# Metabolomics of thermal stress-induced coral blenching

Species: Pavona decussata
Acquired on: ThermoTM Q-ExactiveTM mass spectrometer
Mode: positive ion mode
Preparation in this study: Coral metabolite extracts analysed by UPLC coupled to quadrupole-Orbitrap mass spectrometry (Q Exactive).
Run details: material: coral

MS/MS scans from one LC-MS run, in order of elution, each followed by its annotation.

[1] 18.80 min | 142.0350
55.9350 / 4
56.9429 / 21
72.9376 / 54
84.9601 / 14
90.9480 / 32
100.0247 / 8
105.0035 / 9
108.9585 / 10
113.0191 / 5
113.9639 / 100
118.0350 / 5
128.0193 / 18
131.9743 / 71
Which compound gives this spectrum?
Not annotated.

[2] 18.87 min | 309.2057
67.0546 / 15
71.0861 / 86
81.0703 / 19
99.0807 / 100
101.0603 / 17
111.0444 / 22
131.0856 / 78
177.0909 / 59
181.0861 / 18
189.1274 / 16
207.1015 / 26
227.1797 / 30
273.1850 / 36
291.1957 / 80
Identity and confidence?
Ion formula C18H29O4+; adduct and structure open. (p = 0.98).
Assigned peaks: 67.0546 C5H7+ | 71.0861 C5H11+ | 81.0703 C6H9+ | 99.0807 C6H11O+ | 101.0603 C5H9O2+ | 111.0444 C6H7O2+ (C12H22O2 lost) | 131.0856 C10H11+ (C8H18O4 lost) | 177.0909 C11H13O2+ (C7H16O2 lost) | 181.0861 C10H13O3+ (C8H16O lost) | 189.1274 C13H17O+ (C5H12O3 lost) | 207.1015 C12H15O3+ (C6H14O lost) | 227.1797 C17H23+ (CH6O4 lost) | 273.1850 C18H25O2+ (2 H2O lost) | 291.1957 C18H27O3+ (H2O lost)

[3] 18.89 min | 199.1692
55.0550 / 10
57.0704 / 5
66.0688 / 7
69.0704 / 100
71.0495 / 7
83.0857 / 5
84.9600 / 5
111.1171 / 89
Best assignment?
Ion formula C12H23O2+; adduct and structure open. (p = 1.00).
Assigned peaks: 55.0550 C4H7+ (C8H16O2 lost) | 57.0704 C4H9+ (C8H14O2 lost) | 69.0704 C5H9+ (C7H14O2 lost) | 71.0495 C4H7O+ (C8H16O lost) | 83.0857 C6H11+ (C6H12O2 lost) | 111.1171 C8H15+ (C4H8O2 lost)

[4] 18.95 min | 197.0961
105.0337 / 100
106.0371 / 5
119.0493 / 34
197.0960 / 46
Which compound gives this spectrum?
Ion C14H13O+, likely [M+H]+ of C14H12O; structure open. Likely class: Benzene and substituted derivatives. (p = 0.96).
Ranked candidates for C14H12O [M+H]+: 4-Methylbenzophenone, Cc1ccc(C(=O)c2ccccc2)cc1: 49% | (3-methylphenyl)-phenylmethanone, Cc1cccc(C(=O)c2ccccc2)c1: 5% | (6-methylidenecyclohexa-2,4-dien-1-ylidene)-phenylmethanol, C=c1ccccc1=C(O)c1ccccc1: 3% | not listed: 43%
Assigned peaks: 105.0337 C7H5O+ (C7H8 lost) | 119.0493 C8H7O+ (C6H6 lost) | 197.0960 precursor

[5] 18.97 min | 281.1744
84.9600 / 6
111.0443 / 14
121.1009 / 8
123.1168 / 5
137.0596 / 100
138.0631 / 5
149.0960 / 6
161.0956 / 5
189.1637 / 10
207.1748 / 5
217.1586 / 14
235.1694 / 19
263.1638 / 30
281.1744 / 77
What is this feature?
Ion formula C16H25O4+; adduct and structure open. (p = 0.99).
Assigned peaks: 111.0443 C6H7O2+ (C10H18O2 lost) | 121.1009 C9H13+ (C7H12O4 lost) | 123.1168 C9H15+ (C7H10O4 lost) | 137.0596 C8H9O2+ (C8H16O2 lost) | 149.0960 C10H13O+ (C6H12O3 lost) | 161.0956 C11H13O+ (C5H12O3 lost) | 189.1637 C14H21+ (C2H4O4 lost) | 207.1748 C14H23O+ (C2H2O3 lost) | 217.1586 C15H21O+ (CH2O2 + H2O lost) | 235.1694 C15H23O2+ (CH2O2 lost) | 263.1638 C16H23O3+ (H2O lost) | 281.1744 precursor

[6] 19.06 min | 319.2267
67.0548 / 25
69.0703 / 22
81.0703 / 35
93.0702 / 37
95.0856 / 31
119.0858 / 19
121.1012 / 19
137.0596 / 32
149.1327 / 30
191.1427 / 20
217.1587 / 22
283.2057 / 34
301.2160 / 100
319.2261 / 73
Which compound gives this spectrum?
Ion formula C20H31O3+; adduct and structure open. (p = 1.00).
Assigned peaks: 67.0548 C5H7+ | 69.0703 C5H9+ | 81.0703 C6H9+ | 93.0702 C7H9+ | 95.0856 C7H11+ | 119.0858 C9H11+ | 121.1012 C9H13+ (C11H18O3 lost) | 137.0596 C8H9O2+ (C12H22O lost) | 149.1327 C11H17+ (C9H14O3 lost) | 191.1427 C13H19O+ (C7H12O2 lost) | 217.1587 C15H21O+ (C5H10O2 lost) | 283.2057 C20H27O+ (2 H2O lost) | 301.2160 C20H29O2+ (H2O lost) | 319.2261 precursor

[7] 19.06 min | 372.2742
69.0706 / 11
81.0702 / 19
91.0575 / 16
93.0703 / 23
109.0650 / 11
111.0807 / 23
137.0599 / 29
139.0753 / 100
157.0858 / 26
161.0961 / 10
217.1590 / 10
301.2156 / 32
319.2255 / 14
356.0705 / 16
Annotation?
Ion C20H38NO5+, likely [M+NH4]+ of C20H34O5; structure open. Likely class: Fatty Acyls. (p = 0.95).
Assigned peaks: 69.0706 C5H9+ | 81.0702 C6H9+ | 93.0703 C7H9+ | 109.0650 C7H9O+ | 111.0807 C7H11O+ | 137.0599 C8H9O2+ | 139.0753 C8H11O2+ | 157.0858 C8H13O3+ | 161.0961 C11H13O+ | 301.2156 C20H29O2+ (H9NO3 lost)

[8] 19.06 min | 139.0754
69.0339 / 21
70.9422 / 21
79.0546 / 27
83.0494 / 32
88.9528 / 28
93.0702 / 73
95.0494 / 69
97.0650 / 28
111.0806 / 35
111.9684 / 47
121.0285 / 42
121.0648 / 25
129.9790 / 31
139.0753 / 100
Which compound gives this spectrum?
Ion formula C8H11O2+; adduct and structure open. (p = 1.00).
Assigned peaks: 69.0339 C4H5O+ (C4H6O lost) | 79.0546 C6H7+ (C2H4O2 lost) | 83.0494 C5H7O+ (C3H4O lost) | 93.0702 C7H9+ (CH2O2 lost) | 95.0494 C6H7O+ (C2H4O lost) | 97.0650 C6H9O+ (C2H2O lost) | 111.0806 C7H11O+ (CO lost) | 121.0648 C8H9O+ (H2O lost) | 139.0753 precursor

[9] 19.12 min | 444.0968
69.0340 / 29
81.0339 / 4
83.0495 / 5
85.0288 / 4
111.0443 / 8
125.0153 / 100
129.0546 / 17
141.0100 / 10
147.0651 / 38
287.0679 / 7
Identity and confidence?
Ion C20H24Cl2NO6+, likely [M+NH4]+ of C20H20Cl2O6; structure open. (p = 0.99).
Ranked candidates for C20H20Cl2O6 [M+NH4]+: OCC(O)C1OC(c2cccc(Cl)c2)OC2COC(c3cccc(Cl)c3)OC21: 8% | OCC1OC(c2cccc(Cl)c2)OCC(O)C2OC(c3cccc(Cl)c3)OC12: 5% | OCC(O)C1OC(c2ccc(Cl)cc2)OC2COC(c3ccc(Cl)cc3)OC21: 5% | OC(C1COC(c2ccc(Cl)cc2)O1)C(O)C1COC(c2ccc(Cl)cc2)O1: 4% | OCC(O)C1OC(c2ccc(Cl)cc2)OCC2OC(c3ccc(Cl)cc3)OC21: 4% | not listed: 74%
Assigned peaks: 69.0340 C4H5O+ | 81.0339 C5H5O+ | 83.0495 C5H7O+ | 85.0288 C4H5O2+ | 111.0443 C6H7O2+ | 125.0153 C7H6Cl+ | 129.0546 C6H9O3+ | 141.0100 C7H6ClO+ | 147.0651 C6H11O4+ | 287.0679 C13H16ClO5+ (C7H8ClNO lost)

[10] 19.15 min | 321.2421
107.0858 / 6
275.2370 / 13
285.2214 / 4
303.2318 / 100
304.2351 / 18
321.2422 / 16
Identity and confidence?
Ion formula C20H33O3+; adduct and structure open. (p = 1.00).
Assigned peaks: 107.0858 C8H11+ | 275.2370 C19H31O+ (CH2O2 lost) | 285.2214 C20H29O+ (2 H2O lost) | 303.2318 C20H31O2+ (H2O lost) | 321.2422 precursor

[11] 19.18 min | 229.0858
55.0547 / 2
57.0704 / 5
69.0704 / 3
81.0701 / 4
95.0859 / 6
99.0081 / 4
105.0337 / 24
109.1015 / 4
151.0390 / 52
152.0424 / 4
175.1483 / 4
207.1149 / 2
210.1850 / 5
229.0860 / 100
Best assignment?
Ion formula C14H13O3+; adduct and structure open. Likely class: Benzene and substituted derivatives. (p = 1.00).
Assigned peaks: 55.0547 C4H7+ (C10H6O3 lost) | 81.0701 C6H9+ (C8H4O3 lost) | 99.0081 C4H3O3+ (C10H10 lost) | 105.0337 C7H5O+ (C7H8O2 lost) | 151.0390 C8H7O3+ (C6H6 lost) | 229.0860 precursor

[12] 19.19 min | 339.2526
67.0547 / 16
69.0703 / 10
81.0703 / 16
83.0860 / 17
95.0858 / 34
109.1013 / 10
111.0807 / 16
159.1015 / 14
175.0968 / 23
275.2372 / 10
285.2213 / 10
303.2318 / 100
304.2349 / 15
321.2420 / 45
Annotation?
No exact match. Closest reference: FA 18:2;O3 ([M+H-H2O]+ 311.2217), shifted by +28.0313 (+C2H4). That gives C20H35O4+. The scaffold is a hypothesis.
Assigned peaks: 67.0547 C5H7+ | 69.0703 C5H9+ | 81.0703 C6H9+ | 83.0860 C6H11+ | 95.0858 C7H11+ | 109.1013 C8H13+ | 111.0807 C7H11O+ | 285.2213 C20H29O+ (3 H2O lost) | 303.2318 C20H31O2+ (2 H2O lost) | 321.2420 C20H33O3+ (H2O lost)

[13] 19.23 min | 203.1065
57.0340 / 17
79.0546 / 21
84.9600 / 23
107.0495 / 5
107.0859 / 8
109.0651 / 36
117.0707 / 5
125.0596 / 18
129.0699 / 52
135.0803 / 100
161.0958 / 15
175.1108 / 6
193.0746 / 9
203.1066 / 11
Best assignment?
Ion formula C13H15O2+; adduct and structure open. (p = 0.98).
Assigned peaks: 57.0340 C3H5O+ (C10H10O lost) | 79.0546 C6H7+ (C7H8O2 lost) | 107.0495 C7H7O+ (C6H8O lost) | 107.0859 C8H11+ (C5H4O2 lost) | 109.0651 C7H9O+ (C6H6O lost) | 117.0707 C9H9+ (C4H6O2 lost) | 125.0596 C7H9O2+ (C6H6 lost) | 129.0699 C10H9+ (C3H6O2 lost) | 135.0803 C9H11O+ (C4H4O lost) | 161.0958 C11H13O+ (C2H2O lost) | 203.1066 precursor

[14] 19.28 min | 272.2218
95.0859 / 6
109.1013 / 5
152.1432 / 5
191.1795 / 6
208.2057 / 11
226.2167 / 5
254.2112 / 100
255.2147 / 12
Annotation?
Ion C15H30NO3+, likely [M+H]+ of C15H29NO3; structure open. (p = 0.92).
Assigned peaks: 95.0859 C7H11+ (C8H19NO3 lost) | 109.1013 C8H13+ (C7H17NO3 lost) | 152.1432 C10H18N+ (C5H12O3 lost) | 191.1795 C14H23+ (CH7NO3 lost) | 208.2057 C14H26N+ (CH2O2 + H2O lost) | 226.2167 C14H28NO+ (CH2O2 lost) | 254.2112 C15H28NO2+ (H2O lost)

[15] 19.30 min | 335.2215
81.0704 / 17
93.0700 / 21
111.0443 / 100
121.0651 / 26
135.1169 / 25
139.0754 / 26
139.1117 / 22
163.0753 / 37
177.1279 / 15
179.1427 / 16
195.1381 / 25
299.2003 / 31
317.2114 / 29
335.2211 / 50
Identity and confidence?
Ion formula C20H31O4+; adduct and structure open. (p = 1.00).
Assigned peaks: 81.0704 C6H9+ | 93.0700 C7H9+ | 111.0443 C6H7O2+ | 121.0651 C8H9O+ | 135.1169 C10H15+ | 139.0754 C8H11O2+ (C12H20O2 lost) | 139.1117 C9H15O+ (C11H16O3 lost) | 163.0753 C10H11O2+ (C10H20O2 lost) | 177.1279 C12H17O+ (C8H14O3 lost) | 179.1427 C12H19O+ (C8H12O3 lost) | 195.1381 C12H19O2+ (C8H12O2 lost) | 299.2003 C20H27O2+ (2 H2O lost) | 317.2114 C20H29O3+ (H2O lost) | 335.2211 precursor

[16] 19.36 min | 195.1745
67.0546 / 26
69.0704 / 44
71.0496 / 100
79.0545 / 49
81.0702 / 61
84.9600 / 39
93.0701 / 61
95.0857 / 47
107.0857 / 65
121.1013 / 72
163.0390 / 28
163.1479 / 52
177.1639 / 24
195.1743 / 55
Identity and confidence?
Ion formula C13H23O+; adduct and structure open. (p = 0.99).
Assigned peaks: 67.0546 C5H7+ (C8H16O lost) | 69.0704 C5H9+ (C8H14O lost) | 71.0496 C4H7O+ (C9H16 lost) | 79.0545 C6H7+ (C7H16O lost) | 81.0702 C6H9+ (C7H14O lost) | 93.0701 C7H9+ (C6H14O lost) | 95.0857 C7H11+ (C6H12O lost) | 107.0857 C8H11+ (C5H12O lost) | 121.1013 C9H13+ (C4H10O lost) | 163.1479 C12H19+ (CH4O lost) | 177.1639 C13H21+ (H2O lost) | 195.1743 precursor

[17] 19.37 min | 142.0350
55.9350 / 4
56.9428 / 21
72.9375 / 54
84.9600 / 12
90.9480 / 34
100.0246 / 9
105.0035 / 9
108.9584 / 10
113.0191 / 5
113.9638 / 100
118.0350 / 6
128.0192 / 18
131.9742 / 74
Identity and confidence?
No annotation.

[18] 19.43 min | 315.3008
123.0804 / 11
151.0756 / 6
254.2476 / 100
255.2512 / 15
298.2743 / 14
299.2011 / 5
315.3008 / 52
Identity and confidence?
Ion C18H39N2O2+, likely [M+H]+ of C18H38N2O2; structure open. (p = 0.95).
Ranked candidates for C18H38N2O2 [M+H]+: N-[2-(2-hydroxyethylamino)ethyl]tetradecanamide, CCCCCCCCCCCCCC(=O)NCCNCCO: 18% | not listed: 82%
Assigned peaks: 123.0804 C8H11O+ (C10H28N2O lost) | 254.2476 C16H32NO+ (C2H7NO lost) | 298.2743 C18H36NO2+ (NH3 lost) | 315.3008 precursor

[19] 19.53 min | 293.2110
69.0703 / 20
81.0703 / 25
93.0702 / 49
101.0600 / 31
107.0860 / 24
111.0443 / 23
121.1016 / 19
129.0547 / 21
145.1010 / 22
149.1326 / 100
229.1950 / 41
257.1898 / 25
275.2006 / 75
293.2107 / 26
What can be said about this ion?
Ion formula C18H29O3+; adduct and structure open. (p = 1.00).
Assigned peaks: 69.0703 C5H9+ | 81.0703 C6H9+ | 93.0702 C7H9+ | 101.0600 C5H9O2+ (C13H20O lost) | 107.0860 C8H11+ (C10H18O3 lost) | 111.0443 C6H7O2+ (C12H22O lost) | 121.1016 C9H13+ (C9H16O3 lost) | 129.0547 C6H9O3+ (C12H20 lost) | 145.1010 C11H13+ (C7H16O3 lost) | 149.1326 C11H17+ (C7H12O3 lost) | 229.1950 C17H25+ (CH2O2 + H2O lost) | 257.1898 C18H25O+ (2 H2O lost) | 275.2006 C18H27O2+ (H2O lost) | 293.2107 precursor

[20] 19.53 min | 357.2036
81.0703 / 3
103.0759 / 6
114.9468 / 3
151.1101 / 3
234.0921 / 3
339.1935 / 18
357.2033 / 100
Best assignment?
Ion formula C20H30NaO4+; adduct and structure open. This ion alone may not settle the call. (p = 0.98).
Assigned peaks: 81.0703 C6H9+ | 103.0759 C5H11O2+ | 151.1101 C8H16NaO+ | 339.1935 C20H28NaO3+ (H2O lost) | 357.2033 precursor
